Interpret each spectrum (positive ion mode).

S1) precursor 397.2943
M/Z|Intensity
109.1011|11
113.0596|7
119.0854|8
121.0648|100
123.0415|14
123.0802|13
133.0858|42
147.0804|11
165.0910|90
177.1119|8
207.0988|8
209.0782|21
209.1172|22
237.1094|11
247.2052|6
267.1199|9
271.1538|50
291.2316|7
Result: Likely formula C23H40O5 ([M+H]+, ion C23H41O5+). Observed at 7.8 min.
Peak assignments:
109.1011 = C8H13+
113.0596 = C6H9O2+
119.0854 = C9H11+
121.0648 = C8H9O+
123.0802 = C8H11O+
147.0804 = C10H11O+
165.0910 = C10H13O2+
209.1172 = C12H17O3+
247.2052 = C17H27O+
271.1538 = C14H23O5+
291.2316 = C19H31O2+
Chance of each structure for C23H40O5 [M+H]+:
nonoxynol 4, CCCCCCCCCc1ccc(OCCOCCOCCOCCO)cc1, p=0.48
CCCCCCC(C)(C)c1ccc(OCCOCCOCCOCCO)cc1, p=0.08
something else, p=0.44

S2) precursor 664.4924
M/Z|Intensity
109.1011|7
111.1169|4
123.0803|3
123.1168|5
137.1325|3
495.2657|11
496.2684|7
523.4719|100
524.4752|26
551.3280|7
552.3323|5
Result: Lipid: PE 30:0 (C35H70NO8P, [M+H]+). Observed at 8.1 min.
Peak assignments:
109.1011 = C8H13+
111.1169 = C8H15+
123.1168 = C9H15+
523.4719 = C33H63O4+

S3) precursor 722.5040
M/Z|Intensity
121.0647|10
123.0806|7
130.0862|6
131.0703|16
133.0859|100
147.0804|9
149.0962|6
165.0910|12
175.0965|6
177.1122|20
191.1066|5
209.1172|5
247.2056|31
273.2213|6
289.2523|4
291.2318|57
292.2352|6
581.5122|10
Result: Ion formula C37H72NO12+; adduct and structure open. Class: Phenol ethers. Observed at 7.6 min.
Peak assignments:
121.0647 = C8H9O+
123.0806 = C8H11O+
131.0703 = C6H11O3+
133.0859 = C6H13O3+
147.0804 = C10H11O+
149.0962 = C10H13O+
165.0910 = C10H13O2+
175.0965 = C8H15O4+
177.1122 = C8H17O4+
191.1066 = C12H15O2+
209.1172 = C12H17O3+
247.2056 = C17H27O+
273.2213 = C19H29O+
289.2523 = C20H33O+
291.2318 = C19H31O2+
581.5122 = C36H69O5+

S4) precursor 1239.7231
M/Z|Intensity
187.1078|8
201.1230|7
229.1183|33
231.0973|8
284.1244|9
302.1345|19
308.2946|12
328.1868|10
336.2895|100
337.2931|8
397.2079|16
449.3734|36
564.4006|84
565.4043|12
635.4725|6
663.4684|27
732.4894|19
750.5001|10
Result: Unassigned. Observed at 8.0 min.

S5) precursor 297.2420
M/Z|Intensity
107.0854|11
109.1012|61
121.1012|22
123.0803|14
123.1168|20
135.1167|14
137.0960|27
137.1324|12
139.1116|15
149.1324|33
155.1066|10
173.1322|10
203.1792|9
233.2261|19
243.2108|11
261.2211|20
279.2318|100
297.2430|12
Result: Ion formula C18H33O3+; adduct and structure open. Observed at 7.3 min.
Peak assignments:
107.0854 = C8H11+
109.1012 = C8H13+
121.1012 = C9H13+
123.0803 = C8H11O+
123.1168 = C9H15+
135.1167 = C10H15+
137.0960 = C9H13O+
137.1324 = C10H17+
139.1116 = C9H15O+
149.1324 = C11H17+
155.1066 = C9H15O2+
203.1792 = C15H23+
233.2261 = C17H29+
243.2108 = C18H27+
261.2211 = C18H29O+
279.2318 = C18H31O2+
297.2430 = precursor

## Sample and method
Source: Streptomyces sp.
Instrument: Q Exactive
Preparation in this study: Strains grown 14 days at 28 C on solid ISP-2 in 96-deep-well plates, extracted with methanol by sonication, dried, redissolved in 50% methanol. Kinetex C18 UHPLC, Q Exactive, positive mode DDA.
Sample metadata: time: 14 days; extract: methanol; method: C18 reversed phase, positive mode DDA, Q Exactive; medium: ISP-2 agar; material: culture extract
Project: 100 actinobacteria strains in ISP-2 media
Keywords: Streptomyces, Natural Products, Actinobacteria
